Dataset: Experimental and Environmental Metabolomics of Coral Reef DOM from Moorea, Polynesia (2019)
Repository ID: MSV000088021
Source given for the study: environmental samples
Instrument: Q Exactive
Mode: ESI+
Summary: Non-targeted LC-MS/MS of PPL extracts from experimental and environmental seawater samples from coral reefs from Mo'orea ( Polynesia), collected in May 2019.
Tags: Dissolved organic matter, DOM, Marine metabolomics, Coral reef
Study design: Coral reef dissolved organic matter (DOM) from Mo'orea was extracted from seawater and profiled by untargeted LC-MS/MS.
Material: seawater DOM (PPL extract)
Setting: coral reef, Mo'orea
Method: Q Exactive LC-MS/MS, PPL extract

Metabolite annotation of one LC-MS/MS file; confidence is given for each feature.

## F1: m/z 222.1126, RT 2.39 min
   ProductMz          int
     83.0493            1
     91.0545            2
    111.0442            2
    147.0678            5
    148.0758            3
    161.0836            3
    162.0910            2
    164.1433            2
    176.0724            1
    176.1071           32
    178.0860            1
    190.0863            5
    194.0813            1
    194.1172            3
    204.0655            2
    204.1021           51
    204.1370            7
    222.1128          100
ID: Assigned ions: 204.1021 C12H14NO2+, 194.1172 C11H16NO2+, 190.0863 C11H12NO2+, 176.1071 C11H14NO+, 162.0910 C10H12NO+, 148.0758 C9H10NO+. C12H16NO3+; most likely C12H15NO3 as [M+H]+. No structure assigned. Estimated probability 0.91.

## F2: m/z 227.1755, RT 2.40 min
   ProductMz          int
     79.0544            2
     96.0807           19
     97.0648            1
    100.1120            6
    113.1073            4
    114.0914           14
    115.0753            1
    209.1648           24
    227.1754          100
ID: Fragments: 209.1648 C12H21N2O+, 96.0807 C6H10N+. Composition C12H23N2O2+; not identified further. Estimated probability 0.99.

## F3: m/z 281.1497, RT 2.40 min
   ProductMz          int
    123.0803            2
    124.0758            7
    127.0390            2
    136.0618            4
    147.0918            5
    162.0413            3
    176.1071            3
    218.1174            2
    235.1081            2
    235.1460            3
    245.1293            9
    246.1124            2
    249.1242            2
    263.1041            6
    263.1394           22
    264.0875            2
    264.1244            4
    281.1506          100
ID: Peaks explained: 263.1394 C14H19N2O3+, 245.1293 C14H17N2O2+. Composition C14H21N2O4+; not identified further. Estimated probability 0.97.

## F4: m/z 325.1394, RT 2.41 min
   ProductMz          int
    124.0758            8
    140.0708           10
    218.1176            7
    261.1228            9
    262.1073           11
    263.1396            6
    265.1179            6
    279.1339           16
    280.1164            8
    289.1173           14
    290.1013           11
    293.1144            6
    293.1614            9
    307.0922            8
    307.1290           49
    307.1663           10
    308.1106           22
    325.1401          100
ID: Peaks explained: 307.1290 C15H19N2O5+, 279.1339 C14H19N2O4+, 262.1073 C14H16NO4+. Composition C15H21N2O6+; not identified further. Estimated probability 0.99.

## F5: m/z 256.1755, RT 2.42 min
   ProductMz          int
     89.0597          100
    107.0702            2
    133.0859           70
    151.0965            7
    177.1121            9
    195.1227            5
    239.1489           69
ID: Fragment formulas: 239.1489 C10H23O6+, 195.1227 C8H19O5+, 177.1121 C8H17O4+, 151.0965 C6H15O4+, 133.0859 C6H13O3+, 89.0597 C4H9O2+. Best structure, with high confidence: pentaethylene glycol, OCCOCCOCCOCCOCCO (C10H22O6, [M+NH4]+). Estimated probability 0.91.
Ranked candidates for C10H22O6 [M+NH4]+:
- pentaethylene glycol, OCCOCCOCCOCCOCCO 0.91
- none of these 0.09

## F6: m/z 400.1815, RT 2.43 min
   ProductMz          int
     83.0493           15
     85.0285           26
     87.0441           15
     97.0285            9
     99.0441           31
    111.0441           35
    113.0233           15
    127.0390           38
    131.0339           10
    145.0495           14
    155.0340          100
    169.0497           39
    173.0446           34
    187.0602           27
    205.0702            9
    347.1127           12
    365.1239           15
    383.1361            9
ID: Peaks explained: 169.0497 C8H9O4+, 155.0340 C7H7O4+, 127.0390 C6H7O3+, 111.0441 C6H7O2+. C15H30NO11+; most likely C15H26O11 as [M+NH4]+. No structure assigned. Estimated probability 0.99.

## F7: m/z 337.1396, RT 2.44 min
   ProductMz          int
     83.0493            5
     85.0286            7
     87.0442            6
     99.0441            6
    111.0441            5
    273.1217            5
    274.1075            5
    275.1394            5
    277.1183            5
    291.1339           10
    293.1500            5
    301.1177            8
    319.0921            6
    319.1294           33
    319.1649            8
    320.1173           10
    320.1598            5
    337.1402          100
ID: Fragment formulas: 319.1294 C16H19N2O5+, 301.1177 C16H17N2O4+, 291.1339 C15H19N2O4+, 85.0286 C4H5O2+. C16H21N2O6+; most likely C16H20N2O6 as [M+H]+. No structure assigned. Estimated probability 0.76.

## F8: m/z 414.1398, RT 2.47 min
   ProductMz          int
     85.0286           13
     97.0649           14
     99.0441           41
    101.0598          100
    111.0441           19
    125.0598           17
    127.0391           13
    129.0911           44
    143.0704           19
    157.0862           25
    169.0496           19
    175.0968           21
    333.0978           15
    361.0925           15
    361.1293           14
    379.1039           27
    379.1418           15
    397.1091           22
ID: Peaks explained: 129.0911 C7H13O2+, 101.0598 C5H9O2+, 99.0441 C5H7O2+. C18H24NO10+; most likely C18H20O10 as [M+NH4]+. No structure assigned. Estimated probability 0.91.

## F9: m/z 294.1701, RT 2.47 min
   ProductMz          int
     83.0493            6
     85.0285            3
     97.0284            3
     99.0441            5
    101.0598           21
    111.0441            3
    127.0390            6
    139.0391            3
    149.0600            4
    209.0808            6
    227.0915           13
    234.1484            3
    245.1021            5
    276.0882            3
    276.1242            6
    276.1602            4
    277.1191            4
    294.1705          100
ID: Assigned ions: 276.1602 C16H22NO3+, 209.0808 C11H13O4+, 127.0390 C6H7O3+, 101.0598 C5H9O2+, 99.0441 C5H7O2+, 83.0493 C5H7O+. Composition C16H24NO4+; not identified further. Estimated probability 0.97.

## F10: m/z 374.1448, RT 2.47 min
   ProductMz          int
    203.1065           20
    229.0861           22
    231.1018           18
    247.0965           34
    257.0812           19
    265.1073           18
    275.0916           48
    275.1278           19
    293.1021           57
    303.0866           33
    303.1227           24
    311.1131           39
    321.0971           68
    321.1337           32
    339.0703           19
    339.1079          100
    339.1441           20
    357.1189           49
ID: Main product ions: 339.1079 C16H19O8+, 321.0971 C16H17O7+, 293.1021 C15H17O6+. Composition C16H24NO9+; not identified further. Estimated probability 1.00.

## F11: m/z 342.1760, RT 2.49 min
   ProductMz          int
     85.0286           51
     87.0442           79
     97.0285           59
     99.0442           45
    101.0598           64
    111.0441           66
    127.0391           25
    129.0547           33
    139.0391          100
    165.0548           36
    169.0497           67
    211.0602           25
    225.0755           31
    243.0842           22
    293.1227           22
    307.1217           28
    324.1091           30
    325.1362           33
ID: Main product ions: 169.0497 C8H9O4+, 139.0391 C7H7O3+, 111.0441 C6H7O2+, 87.0442 C4H7O2+. Composition C13H28NO9+; not identified further. Estimated probability 0.91.

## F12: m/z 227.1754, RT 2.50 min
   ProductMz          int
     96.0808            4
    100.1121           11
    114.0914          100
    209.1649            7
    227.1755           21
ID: Composition C12H23N2O2+; not identified further. Estimated probability 0.99.
